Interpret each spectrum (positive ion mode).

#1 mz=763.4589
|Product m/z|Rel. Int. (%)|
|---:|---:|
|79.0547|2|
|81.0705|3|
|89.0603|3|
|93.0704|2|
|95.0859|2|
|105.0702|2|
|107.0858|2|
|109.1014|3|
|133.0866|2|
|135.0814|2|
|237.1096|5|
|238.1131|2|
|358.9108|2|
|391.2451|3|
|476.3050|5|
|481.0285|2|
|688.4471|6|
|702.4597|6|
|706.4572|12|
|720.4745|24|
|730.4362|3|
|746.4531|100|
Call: Not annotated. tR 13.8 min.

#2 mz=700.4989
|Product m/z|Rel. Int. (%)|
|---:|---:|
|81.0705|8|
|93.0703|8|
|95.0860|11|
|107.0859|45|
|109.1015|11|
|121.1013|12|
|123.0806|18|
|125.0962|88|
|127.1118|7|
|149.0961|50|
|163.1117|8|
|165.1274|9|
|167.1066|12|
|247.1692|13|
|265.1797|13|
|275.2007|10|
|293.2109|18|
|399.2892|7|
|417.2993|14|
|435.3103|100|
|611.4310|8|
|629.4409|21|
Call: Ion C38H70NO10+, likely [M+NH4]+ of C38H66O10; structure open. tR 13.8 min.
Assigned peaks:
m/z 81.0705 C6H9+
m/z 93.0703 C7H9+
m/z 95.0860 C7H11+
m/z 107.0859 C8H11+
m/z 109.1015 C8H13+
m/z 121.1013 C9H13+
m/z 123.0806 C8H11O+
m/z 125.0962 C8H13O+
m/z 127.1118 C8H15O+
m/z 149.0961 C10H13O+
m/z 163.1117 C11H15O+
m/z 165.1274 C11H17O+
m/z 167.1066 C10H15O2+
m/z 247.1692 C16H23O2+
m/z 265.1797 C16H25O3+
m/z 275.2007 C18H27O2+
m/z 293.2109 C18H29O3+
m/z 435.3103 C26H43O5+
m/z 611.4310 C38H59O6+ (H11NO4 lost)
m/z 629.4409 C38H61O7+ (H9NO3 lost)

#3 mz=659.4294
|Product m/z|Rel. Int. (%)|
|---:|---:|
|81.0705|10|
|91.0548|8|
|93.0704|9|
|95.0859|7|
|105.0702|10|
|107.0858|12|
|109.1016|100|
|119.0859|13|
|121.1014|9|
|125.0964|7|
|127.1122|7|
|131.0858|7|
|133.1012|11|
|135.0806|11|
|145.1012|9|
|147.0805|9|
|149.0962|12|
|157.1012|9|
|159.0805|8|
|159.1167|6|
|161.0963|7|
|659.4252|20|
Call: Neutral formula C42H58O6 ([M+H]+); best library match Fucoxanthin, SMILES CC(=O)OC1CC(C)(C)C(=C=CC(C)=CC=CC(C)=CC=CC=C(C)C=CC=C(C)C(=O)CC23OC2(C)CC(O)CC3(C)C)C(C)(O)C1. A positional isomer or stereoisomer could give the same spectrum. tR 14.0 min.
Assigned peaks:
m/z 81.0705 C6H9+
m/z 91.0548 C7H7+
m/z 93.0704 C7H9+
m/z 95.0859 C7H11+
m/z 105.0702 C8H9+
m/z 107.0858 C8H11+
m/z 109.1016 C8H13+
m/z 119.0859 C9H11+
m/z 121.1014 C9H13+
m/z 125.0964 C8H13O+
m/z 131.0858 C10H11+
m/z 133.1012 C10H13+
m/z 135.0806 C9H11O+
m/z 145.1012 C11H13+
m/z 147.0805 C10H11O+
m/z 149.0962 C10H13O+
m/z 157.1012 C12H13+
m/z 159.0805 C11H11O+
m/z 159.1167 C12H15+
m/z 161.0963 C11H13O+
m/z 659.4252 C42H59O6+ precursor

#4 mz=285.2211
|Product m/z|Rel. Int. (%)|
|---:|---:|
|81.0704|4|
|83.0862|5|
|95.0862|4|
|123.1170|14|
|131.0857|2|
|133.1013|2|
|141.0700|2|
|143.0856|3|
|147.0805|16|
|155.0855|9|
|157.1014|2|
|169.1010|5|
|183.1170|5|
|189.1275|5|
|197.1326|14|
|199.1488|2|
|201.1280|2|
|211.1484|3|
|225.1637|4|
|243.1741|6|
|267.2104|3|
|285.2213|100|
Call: Ion C20H29O+, likely [M+H]+ of C20H28O; structure open. Class: Prenol lipids. tR 14.0 min.
Assigned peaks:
m/z 81.0704 C6H9+
m/z 83.0862 C6H11+
m/z 95.0862 C7H11+ (C13H18O lost)
m/z 123.1170 C9H15+ (C11H14O lost)
m/z 131.0857 C10H11+ (C10H18O lost)
m/z 133.1013 C10H13+ (C10H16O lost)
m/z 141.0700 C11H9+ (C9H20O lost)
m/z 143.0856 C11H11+ (C9H18O lost)
m/z 147.0805 C10H11O+ (C10H18 lost)
m/z 155.0855 C12H11+ (C8H18O lost)
m/z 157.1014 C12H13+ (C8H16O lost)
m/z 169.1010 C13H13+ (C7H16O lost)
m/z 183.1170 C14H15+ (C6H14O lost)
m/z 189.1275 C13H17O+ (C7H12 lost)
m/z 197.1326 C15H17+ (C5H12O lost)
m/z 199.1488 C15H19+ (C5H10O lost)
m/z 201.1280 C14H17O+ (C6H12 lost)
m/z 211.1484 C16H19+ (C4H10O lost)
m/z 225.1637 C17H21+ (C3H8O lost)
m/z 243.1741 C17H23O+ (C3H6 lost)
m/z 267.2104 C20H27+ (H2O lost)
m/z 285.2213 C20H29O+ precursor
Ranked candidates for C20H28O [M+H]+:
7-Dehydroabietanone, CC(C)c1ccc2c(c1)C(=O)CC1C(C)(C)CCCC21C (0.49)
not listed (0.51)

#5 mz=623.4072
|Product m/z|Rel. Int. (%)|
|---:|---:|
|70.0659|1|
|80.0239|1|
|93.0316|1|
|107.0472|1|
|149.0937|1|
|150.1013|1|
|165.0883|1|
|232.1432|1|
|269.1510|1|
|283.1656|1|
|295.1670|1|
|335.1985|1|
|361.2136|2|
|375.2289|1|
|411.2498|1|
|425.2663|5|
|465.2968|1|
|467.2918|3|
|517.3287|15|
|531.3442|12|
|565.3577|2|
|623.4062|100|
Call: Ion C40H56NaO4+, likely [M+Na]+ of C40H56O4; structure open. Class: Prenol lipids. tR 14.1 min.
Assigned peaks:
m/z 93.0316 C4H6NaO+
m/z 107.0472 C5H8NaO+
m/z 149.0937 C8H14NaO+
m/z 269.1510 C16H22NaO2+
m/z 295.1670 C18H24NaO2+
m/z 335.1985 C21H28NaO2+
m/z 361.2136 C23H30NaO2+
m/z 425.2663 C25H38NaO4+ (C15H18 lost)
m/z 465.2968 C28H42NaO4+ (C12H14 lost)
m/z 467.2918 C31H40NaO2+ (C9H16O2 lost)
m/z 517.3287 C32H46NaO4+ (C8H10 lost)
m/z 531.3442 C33H48NaO4+ (C7H8 lost)
m/z 623.4062 C40H56NaO4+ precursor
Ranked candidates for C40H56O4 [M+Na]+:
violaxanthin, CC(C=CC=C(C)C=CC12OC1(C)CC(O)CC2(C)C)=CC=CC=C(C)C=CC=C(C)C=CC12OC1(C)CC(O)CC2(C)C (0.06)
capsorubin, CC(C=CC=C(C)C=CC(=O)C1(C)CC(O)CC1(C)C)=CC=CC=C(C)C=CC=C(C)C=CC(=O)C1(C)CC(O)CC1(C)C (0.05)
9'-cis-neoxanthin, CC(C=C=C1C(C)(C)CC(O)CC1(C)O)=CC=CC(C)=CC=CC=C(C)C=CC=C(C)C=CC12OC1(C)CC(O)CC2(C)C (0.04)
not listed (0.85)

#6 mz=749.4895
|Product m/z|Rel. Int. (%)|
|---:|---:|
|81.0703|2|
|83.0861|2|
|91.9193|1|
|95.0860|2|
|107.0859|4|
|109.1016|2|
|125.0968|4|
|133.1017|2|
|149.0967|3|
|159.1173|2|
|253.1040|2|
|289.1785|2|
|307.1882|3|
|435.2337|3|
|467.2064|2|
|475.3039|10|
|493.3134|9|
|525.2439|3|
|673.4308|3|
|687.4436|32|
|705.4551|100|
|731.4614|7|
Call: Unassigned. tR 14.1 min.

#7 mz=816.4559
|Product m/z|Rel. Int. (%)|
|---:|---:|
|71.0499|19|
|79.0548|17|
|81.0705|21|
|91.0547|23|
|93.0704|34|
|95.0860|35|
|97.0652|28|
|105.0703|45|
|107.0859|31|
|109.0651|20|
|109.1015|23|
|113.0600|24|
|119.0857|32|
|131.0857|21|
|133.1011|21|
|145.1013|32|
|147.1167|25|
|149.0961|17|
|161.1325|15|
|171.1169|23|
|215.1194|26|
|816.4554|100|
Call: Ion C44H66NO13+; neutral C44H62O13, RDBE 14; structure open. tR 14.5 min.
Assigned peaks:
m/z 71.0499 C4H7O+
m/z 79.0548 C6H7+
m/z 81.0705 C6H9+
m/z 91.0547 C7H7+
m/z 93.0704 C7H9+
m/z 95.0860 C7H11+
m/z 97.0652 C6H9O+
m/z 105.0703 C8H9+
m/z 107.0859 C8H11+
m/z 109.0651 C7H9O+
m/z 109.1015 C8H13+
m/z 113.0600 C6H9O2+
m/z 119.0857 C9H11+
m/z 131.0857 C10H11+
m/z 133.1011 C10H13+
m/z 145.1013 C11H13+
m/z 147.1167 C11H15+
m/z 149.0961 C10H13O+
m/z 161.1325 C12H17+
m/z 171.1169 C13H15+
m/z 816.4554 C44H66NO13+ precursor

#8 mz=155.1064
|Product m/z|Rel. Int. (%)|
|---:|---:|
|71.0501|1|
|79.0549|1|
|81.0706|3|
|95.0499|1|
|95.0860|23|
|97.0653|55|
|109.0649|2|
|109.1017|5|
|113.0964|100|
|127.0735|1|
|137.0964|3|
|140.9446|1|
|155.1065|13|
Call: The ion is C9H15O2+. tR 14.6 min.
Assigned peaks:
m/z 95.0860 C7H11+ (C2H4O2 lost)
m/z 97.0653 C6H9O+ (C3H6O lost)
m/z 109.1017 C8H13+ (CH2O2 lost)
m/z 113.0964 C7H13O+ (C2H2O lost)
m/z 155.1065 C9H15O2+ precursor

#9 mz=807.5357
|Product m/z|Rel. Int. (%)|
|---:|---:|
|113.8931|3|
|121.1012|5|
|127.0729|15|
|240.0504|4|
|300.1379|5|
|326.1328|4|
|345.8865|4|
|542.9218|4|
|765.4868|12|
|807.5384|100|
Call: Unassigned. tR 14.6 min.

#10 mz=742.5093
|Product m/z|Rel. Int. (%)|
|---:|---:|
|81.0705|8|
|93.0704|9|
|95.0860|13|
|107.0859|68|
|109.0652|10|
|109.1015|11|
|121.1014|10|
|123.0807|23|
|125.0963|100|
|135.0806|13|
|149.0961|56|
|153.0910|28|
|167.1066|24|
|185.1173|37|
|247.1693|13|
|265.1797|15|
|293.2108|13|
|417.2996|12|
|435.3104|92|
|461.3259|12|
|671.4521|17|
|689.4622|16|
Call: [M+NH4]+ of C40H68O11: Nigericin, COC1CC(CC2CCC(C)C(C(C)C(=O)O)O2)OC2(OC(C)(C3CCC(C)(C4OC(C5OC(O)(CO)C(C)CC5C)CC4C)O3)CC2C)C1C, or an isomer much like it. tR 14.7 min.
Assigned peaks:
m/z 81.0705 C6H9+
m/z 93.0704 C7H9+
m/z 95.0860 C7H11+
m/z 107.0859 C8H11+
m/z 109.0652 C7H9O+
m/z 109.1015 C8H13+
m/z 121.1014 C9H13+
m/z 123.0807 C8H11O+
m/z 125.0963 C8H13O+
m/z 135.0806 C9H11O+
m/z 149.0961 C10H13O+
m/z 153.0910 C9H13O2+
m/z 167.1066 C10H15O2+
m/z 185.1173 C10H17O3+
m/z 247.1693 C16H23O2+
m/z 265.1797 C16H25O3+
m/z 293.2108 C18H29O3+
m/z 417.2996 C26H41O4+
m/z 435.3104 C26H43O5+
m/z 461.3259 C28H45O5+
m/z 671.4521 C40H63O8+ (H9NO3 lost)
m/z 689.4622 C40H65O9+ (2 H2O + NH3 lost)
Ranked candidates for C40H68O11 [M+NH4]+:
Nigericin, COC1CC(CC2CCC(C)C(C(C)C(=O)O)O2)OC2(OC(C)(C3CCC(C)(C4OC(C5OC(O)(CO)C(C)CC5C)CC4C)O3)CC2C)C1C (0.20)
Abierixin, COC1CC(CC(O)CCC(C)C=C(C)C(=O)O)OC2(OC(C)(C3CCC(C)(C4OC(C5OC(O)(CO)C(C)CC5C)CC4C)O3)CC2C)C1C (0.06)
COC(=O)C(C)C1OC(CC2CC(O)C(C)C3(O2)OC(C)(C2CCC(C)(C4OC(C5OC(O)(CO)C(C)CC5C)CC4C)O2)CC3C)CCC1C (in silico) (0.04)
not listed (0.70)

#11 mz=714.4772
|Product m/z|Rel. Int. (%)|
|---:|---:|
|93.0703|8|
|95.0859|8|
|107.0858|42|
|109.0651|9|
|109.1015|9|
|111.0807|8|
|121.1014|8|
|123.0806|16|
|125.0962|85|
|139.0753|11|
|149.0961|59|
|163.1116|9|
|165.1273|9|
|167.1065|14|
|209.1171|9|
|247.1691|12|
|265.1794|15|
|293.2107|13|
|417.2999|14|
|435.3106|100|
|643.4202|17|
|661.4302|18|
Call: Ion C38H68NO11+, likely [M+NH4]+ of C38H64O11; structure open. tR 14.8 min.
Assigned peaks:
m/z 93.0703 C7H9+
m/z 95.0859 C7H11+
m/z 107.0858 C8H11+
m/z 109.0651 C7H9O+
m/z 109.1015 C8H13+
m/z 111.0807 C7H11O+
m/z 121.1014 C9H13+
m/z 123.0806 C8H11O+
m/z 125.0962 C8H13O+
m/z 139.0753 C8H11O2+
m/z 149.0961 C10H13O+
m/z 163.1116 C11H15O+
m/z 165.1273 C11H17O+
m/z 167.1065 C10H15O2+
m/z 209.1171 C12H17O3+
m/z 247.1691 C16H23O2+
m/z 265.1794 C16H25O3+
m/z 417.2999 C26H41O4+
m/z 435.3106 C26H43O5+
m/z 643.4202 C38H59O8+ (H9NO3 lost)
m/z 661.4302 C38H61O9+ (2 H2O + NH3 lost)

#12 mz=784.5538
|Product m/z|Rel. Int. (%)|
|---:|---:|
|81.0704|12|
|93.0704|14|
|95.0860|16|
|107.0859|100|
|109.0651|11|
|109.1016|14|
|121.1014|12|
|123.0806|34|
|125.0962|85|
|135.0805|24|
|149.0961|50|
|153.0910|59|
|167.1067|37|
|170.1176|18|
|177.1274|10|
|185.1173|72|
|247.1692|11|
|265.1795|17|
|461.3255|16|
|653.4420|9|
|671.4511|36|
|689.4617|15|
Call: Ion C43H78NO11+, likely [M+NH4]+ of C43H74O11; structure open. tR 14.9 min.
Assigned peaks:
m/z 81.0704 C6H9+
m/z 93.0704 C7H9+
m/z 95.0860 C7H11+
m/z 107.0859 C8H11+
m/z 109.0651 C7H9O+
m/z 109.1016 C8H13+
m/z 121.1014 C9H13+
m/z 123.0806 C8H11O+
m/z 125.0962 C8H13O+
m/z 135.0805 C9H11O+
m/z 149.0961 C10H13O+
m/z 153.0910 C9H13O2+
m/z 167.1067 C10H15O2+
m/z 170.1176 C9H16NO2+
m/z 177.1274 C12H17O+
m/z 185.1173 C10H17O3+
m/z 247.1692 C16H23O2+
m/z 265.1795 C16H25O3+
m/z 461.3255 C28H45O5+
m/z 653.4420 C40H61O7+ (C3H17NO4 lost)
m/z 671.4511 C40H63O8+ (C3H15NO3 lost)
m/z 689.4617 C40H65O9+ (C3H13NO2 lost)

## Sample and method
Species named by the depositors: Streptomyces
Mass spectrometer: Q Exactive
Extract: methanol
Project: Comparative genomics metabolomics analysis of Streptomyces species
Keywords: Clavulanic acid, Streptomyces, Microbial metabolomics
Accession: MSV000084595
